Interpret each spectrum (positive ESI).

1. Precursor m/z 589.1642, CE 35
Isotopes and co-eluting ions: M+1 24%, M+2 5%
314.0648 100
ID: The ion is C22H34KN2O14+. This ion alone may not settle the call. RT 2.9 min.
Fragment ions: 314.0648 = C11H17KNO7+

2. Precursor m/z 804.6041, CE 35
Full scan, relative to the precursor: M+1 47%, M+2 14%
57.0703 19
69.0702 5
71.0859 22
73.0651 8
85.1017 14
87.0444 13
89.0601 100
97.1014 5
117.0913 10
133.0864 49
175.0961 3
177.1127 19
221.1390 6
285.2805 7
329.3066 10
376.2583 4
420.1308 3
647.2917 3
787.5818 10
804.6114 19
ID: Likely formula C40H82O14 ([M+NH4]+, ion C40H86NO14+). Likely class: Organooxygen compounds. RT 1.2 min.
Possible structures for C40H82O14 [M+NH4]+ (probability): CCCCCCCCCCCCCCOCCOCCOCCOCCOCCOCCOCCOCCOCCOCCOCCOCCOCCO: 0.49; something else: 0.51
Fragment ions: 57.0703 = C4H9+; 69.0702 = C5H9+; 71.0859 = C5H11+; 73.0651 = C4H9O+; 85.1017 = C6H13+; 87.0444 = C4H7O2+; 89.0601 = C4H9O2+; 97.1014 = C7H13+; 117.0913 = C6H13O2+; 133.0864 = C6H13O3+; 177.1127 = C8H17O4+; 221.1390 = C10H21O5+; 285.2805 = C18H37O2+; 329.3066 = C20H41O3+; 787.5818 = C40H83O14+ (loss of NH3); 804.6114 = precursor

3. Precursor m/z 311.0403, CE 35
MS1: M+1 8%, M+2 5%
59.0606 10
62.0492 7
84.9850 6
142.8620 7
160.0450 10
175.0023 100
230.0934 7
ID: The ion is C10H8KN8O2+. This ion alone may not settle the call. RT 2.7 min.
Fragment ions: 175.0023 = C5H4KN4O+

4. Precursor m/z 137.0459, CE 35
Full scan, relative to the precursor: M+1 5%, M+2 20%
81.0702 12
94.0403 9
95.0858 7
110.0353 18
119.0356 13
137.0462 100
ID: Likely formula C5H4N4O ([M+H]+, ion C5H5N4O+). RT 1.8 min.
Possible structures for C5H4N4O [M+H]+ (probability): Hypoxanthine, Oc1ncnc2nc[nH]c12: 0.34; Allopurinol, Oc1ncnc2n[nH]cc12: 0.07; something else: 0.59
Fragment ions: 94.0403 = C4H4N3+ (loss of HNCO); 110.0353 = C4H4N3O+ (loss of HCN); 119.0356 = C5H3N4+ (loss of H2O); 137.0462 = precursor

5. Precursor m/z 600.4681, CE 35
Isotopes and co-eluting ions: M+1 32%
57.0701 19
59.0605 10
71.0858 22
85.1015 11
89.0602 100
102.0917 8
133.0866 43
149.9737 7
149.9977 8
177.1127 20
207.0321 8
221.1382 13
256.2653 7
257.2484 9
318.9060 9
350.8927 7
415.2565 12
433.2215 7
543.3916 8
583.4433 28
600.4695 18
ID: The ion is C30H66NO10+. RT 1.2 min.
Fragment ions: 57.0701 = C4H9+; 71.0858 = C5H11+; 85.1015 = C6H13+; 89.0602 = C4H9O2+; 133.0866 = C6H13O3+; 177.1127 = C8H17O4+; 256.2653 = C16H34NO+; 257.2484 = C16H33O2+; 415.2565 = C18H39O10+; 583.4433 = C30H63O10+ (loss of NH3); 600.4695 = precursor

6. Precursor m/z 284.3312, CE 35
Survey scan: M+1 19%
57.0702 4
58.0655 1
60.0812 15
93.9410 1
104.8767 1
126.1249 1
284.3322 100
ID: Likely formula C19H42N ([M]+, ion C19H42N+). RT 2.6 min.
Fragment ions: 57.0702 = C4H9+; 58.0655 = C3H8N+; 60.0812 = C3H10N+; 284.3322 = precursor

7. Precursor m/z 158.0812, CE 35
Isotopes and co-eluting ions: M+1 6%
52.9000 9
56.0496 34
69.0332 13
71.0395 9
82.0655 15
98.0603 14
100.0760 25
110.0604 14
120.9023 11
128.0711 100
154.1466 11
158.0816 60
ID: The ion is C7H12NO3+. RT 1.8 min.
Fragment ions: 56.0496 = C3H6N+; 69.0332 = C4H5O+ (loss of C3H7NO2); 82.0655 = C5H8N+ (loss of C2H4O3); 98.0603 = C5H8NO+ (loss of C2H4O2); 100.0760 = C5H10NO+ (loss of C2H2O2); 110.0604 = C6H8NO+ (loss of CH4O2); 128.0711 = C6H10NO2+ (loss of CH2O); 158.0816 = precursor

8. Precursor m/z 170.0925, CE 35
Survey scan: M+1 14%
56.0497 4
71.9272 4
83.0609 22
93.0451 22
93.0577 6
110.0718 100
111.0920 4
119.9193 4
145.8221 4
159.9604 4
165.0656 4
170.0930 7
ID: The ion is C7H12N3O2+. RT 2.6 min.
Fragment ions: 83.0609 = C4H7N2+ (loss of C3H5NO2); 93.0451 = C5H5N2+ (loss of C2H7NO2); 110.0718 = C5H8N3+ (loss of C2H4O2); 170.0930 = precursor

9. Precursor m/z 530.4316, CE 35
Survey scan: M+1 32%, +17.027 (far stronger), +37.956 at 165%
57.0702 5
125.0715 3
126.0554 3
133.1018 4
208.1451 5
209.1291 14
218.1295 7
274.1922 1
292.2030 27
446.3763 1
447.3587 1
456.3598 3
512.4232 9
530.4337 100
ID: Formula only (level 4): ion C32H56N3O3+; adduct uncertain. RT 1.0 min.
Fragment ions: 57.0702 = C4H9+; 125.0715 = C6H9N2O+; 126.0554 = C6H8NO2+; 133.1018 = C10H13+; 208.1451 = C11H18N3O+; 209.1291 = C11H17N2O2+; 218.1295 = C12H16N3O+; 274.1922 = C16H24N3O+; 292.2030 = C16H26N3O2+; 446.3763 = C27H48N3O2+ (loss of C5H8O); 447.3587 = C27H47N2O3+ (loss of C5H9N); 456.3598 = C28H46N3O2+ (loss of C4H10O); 512.4232 = C32H54N3O2+ (loss of H2O); 530.4337 = precursor

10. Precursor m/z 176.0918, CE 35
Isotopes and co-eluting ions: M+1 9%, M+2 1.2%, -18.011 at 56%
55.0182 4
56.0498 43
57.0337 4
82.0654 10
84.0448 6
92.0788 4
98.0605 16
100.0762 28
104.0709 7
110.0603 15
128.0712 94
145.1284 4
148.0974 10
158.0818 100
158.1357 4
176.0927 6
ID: Likely formula C7H13NO4 ([M+H]+, ion C7H14NO4+). RT 1.9 min.
Fragment ions: 55.0182 = C3H3O+; 56.0498 = C3H6N+; 57.0337 = C3H5O+; 82.0654 = C5H8N+ (loss of C2H6O4); 84.0448 = C4H6NO+ (loss of C3H8O3); 98.0605 = C5H8NO+ (loss of C2H6O3); 100.0762 = C5H10NO+ (loss of C2H4O3); 104.0709 = C4H10NO2+ (loss of C3H4O2); 110.0603 = C6H8NO+ (loss of CH6O3); 128.0712 = C6H10NO2+ (loss of CH4O2); 148.0974 = C6H14NO3+ (loss of CO); 158.0818 = C7H12NO3+ (loss of H2O); 176.0927 = precursor

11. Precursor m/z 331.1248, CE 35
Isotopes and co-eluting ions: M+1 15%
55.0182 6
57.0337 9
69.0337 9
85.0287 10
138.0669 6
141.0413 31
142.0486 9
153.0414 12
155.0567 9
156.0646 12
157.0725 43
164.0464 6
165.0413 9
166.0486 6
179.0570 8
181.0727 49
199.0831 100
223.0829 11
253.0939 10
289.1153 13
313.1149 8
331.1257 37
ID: Likely formula C12H18N4O7 ([M+H]+, ion C12H19N4O7+). RT 2.7 min.
Fragment ions: 55.0182 = C3H3O+; 57.0337 = C3H5O+; 69.0337 = C4H5O+; 85.0287 = C4H5O2+; 138.0669 = C6H8N3O+; 141.0413 = C4H5N4O2+; 153.0414 = C5H5N4O2+; 156.0646 = C5H8N4O2+•; 157.0725 = C5H9N4O2+; 164.0464 = C7H6N3O2+; 165.0413 = C6H5N4O2+; 179.0570 = C7H7N4O2+; 181.0727 = C7H9N4O2+; 199.0831 = C7H11N4O3+; 253.0939 = C10H13N4O4+ (loss of C2H6O3); 289.1153 = C10H17N4O6+ (loss of C2H2O); 313.1149 = C12H17N4O6+ (loss of H2O); 331.1257 = precursor

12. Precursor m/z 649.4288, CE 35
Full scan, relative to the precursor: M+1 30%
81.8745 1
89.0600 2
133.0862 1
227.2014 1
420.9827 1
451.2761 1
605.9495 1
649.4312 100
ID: Likely formula C32H66O10 ([M+K]+, ion C32H66KO10+). Likely class: Organooxygen compounds. This ion alone may not settle the call. RT 1.2 min.
Fragment ions: 89.0600 = C4H9O2+; 133.0862 = C6H13O3+; 227.2014 = C14H27O2+; 649.4312 = precursor

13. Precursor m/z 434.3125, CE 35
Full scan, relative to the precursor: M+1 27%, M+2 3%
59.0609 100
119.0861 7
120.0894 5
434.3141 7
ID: The ion is C23H40N5O3+. This ion alone may not settle the call. RT 1.1 min.
Fragment ions: 59.0609 = C2H7N2+; 119.0861 = C9H11+; 434.3141 = precursor

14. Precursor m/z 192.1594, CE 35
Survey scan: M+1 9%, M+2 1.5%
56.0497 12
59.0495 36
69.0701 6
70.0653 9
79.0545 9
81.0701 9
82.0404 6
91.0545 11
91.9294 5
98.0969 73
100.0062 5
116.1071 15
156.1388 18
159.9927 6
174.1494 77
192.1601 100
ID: [M+H]+ of C9H21NO3. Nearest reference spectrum Triisopropanolamine, CC(O)CN(CC(C)O)CC(C)O; the fit is partial, so an isomer is as likely. RT 1.7 min.
Fragment ions: 56.0497 = C3H6N+; 59.0495 = C3H7O+; 69.0701 = C5H9+; 70.0653 = C4H8N+; 79.0545 = C6H7+; 81.0701 = C6H9+; 98.0969 = C6H12N+ (loss of C3H10O3); 116.1071 = C6H14NO+ (loss of C3H8O2); 156.1388 = C9H18NO+ (loss of 2 H2O); 174.1494 = C9H20NO2+ (loss of H2O); 192.1601 = precursor

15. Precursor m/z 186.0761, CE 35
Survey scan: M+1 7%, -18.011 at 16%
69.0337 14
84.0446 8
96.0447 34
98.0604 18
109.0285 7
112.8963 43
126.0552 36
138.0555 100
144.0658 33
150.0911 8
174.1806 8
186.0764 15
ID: The ion is C8H12NO4+. RT 2.9 min.
Possible structures (probability): N-acetylglucosamine, CC(=O)NC1C(O)OC(CO)C(O)C1O as [M+H-2H2O]+: 0.30; N-Acetyl-D-Mannosamine, CC(=O)NC(C=O)C(O)C(O)C(O)CO as [M+H-2H2O]+: 0.13; CC(=O)NC1C2OCC(O2)C(O)C1O as [M+H-H2O]+: 0.09; 2-Acetamidoglucal, CC(=O)NC1=COC(CO)C(O)C1O as [M+H-H2O]+: 0.08; CC(=O)NC1=CC(O)C(CO)OC1O as [M+H-H2O]+: 0.06; something else: 0.34
Fragment ions: 69.0337 = C4H5O+; 84.0446 = C4H6NO+; 96.0447 = C5H6NO+ (loss of C3H6O3); 98.0604 = C5H8NO+ (loss of C3H4O3); 109.0285 = C6H5O2+ (loss of C2H7NO2); 126.0552 = C6H8NO2+ (loss of C2H4O2); 138.0555 = C7H8NO2+ (loss of CH4O2); 144.0658 = C6H10NO3+ (loss of C2H2O); 186.0764 = precursor

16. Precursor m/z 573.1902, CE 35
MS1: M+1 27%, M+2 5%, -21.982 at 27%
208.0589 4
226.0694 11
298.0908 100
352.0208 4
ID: Likely formula C11H17NO7 ([2M+Na]+, ion C22H34N2NaO14+). This ion alone may not settle the call. RT 2.9 min.
Fragment ions: 226.0694 = C8H13NNaO5+; 298.0908 = C11H17NNaO7+

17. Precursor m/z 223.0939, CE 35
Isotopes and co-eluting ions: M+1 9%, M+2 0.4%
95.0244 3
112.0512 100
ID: The ion is C8H11N6O2+. RT 3.0 min.
Fragment ions: 112.0512 = C4H6N3O+

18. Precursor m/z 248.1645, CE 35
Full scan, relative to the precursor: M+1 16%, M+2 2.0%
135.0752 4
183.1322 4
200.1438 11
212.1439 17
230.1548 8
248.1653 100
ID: Likely formula C15H21NO2 ([M+H]+, ion C15H22NO2+). RT 1.3 min.
Fragment ions: 200.1438 = C14H18N+ (loss of CH4O2); 212.1439 = C15H18N+ (loss of 2 H2O); 230.1548 = C15H20NO+ (loss of H2O); 248.1653 = precursor

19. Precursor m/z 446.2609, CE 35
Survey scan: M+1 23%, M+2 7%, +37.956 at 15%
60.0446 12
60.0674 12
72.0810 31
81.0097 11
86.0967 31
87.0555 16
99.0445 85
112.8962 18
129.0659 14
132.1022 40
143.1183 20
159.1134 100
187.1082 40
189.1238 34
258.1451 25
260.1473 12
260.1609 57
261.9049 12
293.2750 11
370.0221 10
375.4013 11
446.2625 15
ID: Likely formula C19H35N5O7 ([M+H]+, ion C19H36N5O7+). RT 3.1 min.
Fragment ions: 60.0446 = C2H6NO+; 72.0810 = C4H10N+; 81.0097 = C3HN2O+; 86.0967 = C5H12N+; 87.0555 = C3H7N2O+; 99.0445 = C5H7O2+; 129.0659 = C5H9N2O2+; 132.1022 = C6H14NO2+; 143.1183 = C7H15N2O+; 159.1134 = C7H15N2O2+; 187.1082 = C8H15N2O3+; 189.1238 = C8H17N2O3+; 258.1451 = C11H20N3O4+; 260.1609 = C11H22N3O4+; 446.2625 = precursor

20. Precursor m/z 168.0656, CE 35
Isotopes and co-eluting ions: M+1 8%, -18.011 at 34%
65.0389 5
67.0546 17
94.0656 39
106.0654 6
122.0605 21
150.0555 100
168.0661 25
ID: Likely formula C8H9NO3 ([M+H]+, ion C8H10NO3+). Likely class: Pyridines and derivatives. RT 1.8 min.
Possible structures for C8H9NO3 [M+H]+ (probability): Pyridoxal, Cc1ncc(CO)c(C=O)c1O: 0.15; something else: 0.85
Fragment ions: 65.0389 = C5H5+; 67.0546 = C5H7+; 94.0656 = C6H8N+ (loss of C2H2O3); 106.0654 = C7H8N+ (loss of CH2O3); 122.0605 = C7H8NO+ (loss of CH2O2); 150.0555 = C8H8NO2+ (loss of H2O); 168.0661 = precursor

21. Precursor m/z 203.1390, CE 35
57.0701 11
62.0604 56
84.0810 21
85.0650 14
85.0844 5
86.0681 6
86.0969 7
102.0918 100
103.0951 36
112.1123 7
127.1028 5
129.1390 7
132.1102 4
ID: The ion is C9H19N2O3+. RT 3.2 min.
Fragment ions: 57.0701 = C4H9+; 62.0604 = C2H8NO+; 84.0810 = C5H10N+; 85.0650 = C5H9O+; 86.0969 = C5H12N+; 102.0918 = C5H12NO+; 112.1123 = C7H14N+ (loss of C2H5NO3); 129.1390 = C7H17N2+ (loss of C2H2O3)

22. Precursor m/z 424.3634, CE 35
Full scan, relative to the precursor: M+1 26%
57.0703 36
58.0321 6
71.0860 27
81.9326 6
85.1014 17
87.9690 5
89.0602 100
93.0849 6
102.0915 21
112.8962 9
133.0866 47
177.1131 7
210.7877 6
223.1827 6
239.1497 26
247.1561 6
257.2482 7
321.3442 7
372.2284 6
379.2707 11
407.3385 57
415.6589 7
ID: The ion is C22H50NO6+. RT 1.2 min.
Fragment ions: 57.0703 = C4H9+; 71.0860 = C5H11+; 85.1014 = C6H13+; 239.1497 = C10H23O6+; 407.3385 = C22H47O6+ (loss of NH3)

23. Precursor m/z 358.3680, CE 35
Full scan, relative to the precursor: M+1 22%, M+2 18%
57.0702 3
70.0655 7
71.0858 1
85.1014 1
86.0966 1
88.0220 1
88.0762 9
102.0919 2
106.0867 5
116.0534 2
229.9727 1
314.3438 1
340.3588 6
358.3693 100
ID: The ion is C22H48NO2+. RT 1.4 min.
Fragment ions: 57.0702 = C4H9+; 71.0858 = C5H11+; 85.1014 = C6H13+; 314.3438 = C20H44NO+ (loss of C2H4O); 340.3588 = C22H46NO+ (loss of H2O); 358.3693 = precursor

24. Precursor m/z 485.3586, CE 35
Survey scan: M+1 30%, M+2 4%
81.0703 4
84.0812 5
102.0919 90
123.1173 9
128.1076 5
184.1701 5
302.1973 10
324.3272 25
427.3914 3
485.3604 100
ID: The ion is C26H49N2O6+. RT 1.4 min.
Fragment ions: 81.0703 = C6H9+; 84.0812 = C5H10N+; 102.0919 = C5H12NO+; 123.1173 = C9H15+; 128.1076 = C7H14NO+; 184.1701 = C11H22NO+; 302.1973 = C15H28NO5+; 324.3272 = C21H42NO+; 485.3604 = precursor

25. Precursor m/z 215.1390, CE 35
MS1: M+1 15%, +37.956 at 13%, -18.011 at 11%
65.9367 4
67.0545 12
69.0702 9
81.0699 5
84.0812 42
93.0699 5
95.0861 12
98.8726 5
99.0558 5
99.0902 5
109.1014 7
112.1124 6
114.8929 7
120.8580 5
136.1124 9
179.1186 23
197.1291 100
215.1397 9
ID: Level 3: C10H18N2O3 | [M+H]+ | Dethiobiotin or isomer | CC1NC(=O)NC1CCCCCC(=O)O. RT 2.6 min.
Fragment ions: 67.0545 = C5H7+; 69.0702 = C5H9+; 81.0699 = C6H9+; 84.0812 = C5H10N+; 93.0699 = C7H9+; 95.0861 = C7H11+; 99.0558 = C4H7N2O+; 109.1014 = C8H13+; 136.1124 = C9H14N+ (loss of CH5NO3); 179.1186 = C10H15N2O+ (loss of 2 H2O); 197.1291 = C10H17N2O2+ (loss of H2O); 215.1397 = precursor

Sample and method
Organism or sample type: Vibrio cholerae
Mass spectrometer: Thermo Fusion Orbitrap
Study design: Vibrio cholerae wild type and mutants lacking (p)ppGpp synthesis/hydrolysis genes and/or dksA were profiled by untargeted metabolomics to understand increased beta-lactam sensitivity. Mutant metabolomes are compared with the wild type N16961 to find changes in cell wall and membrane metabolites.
Method: hilic pos
Genotype: wild type
Strain: N16961 background
Material: bacterial cells
Study: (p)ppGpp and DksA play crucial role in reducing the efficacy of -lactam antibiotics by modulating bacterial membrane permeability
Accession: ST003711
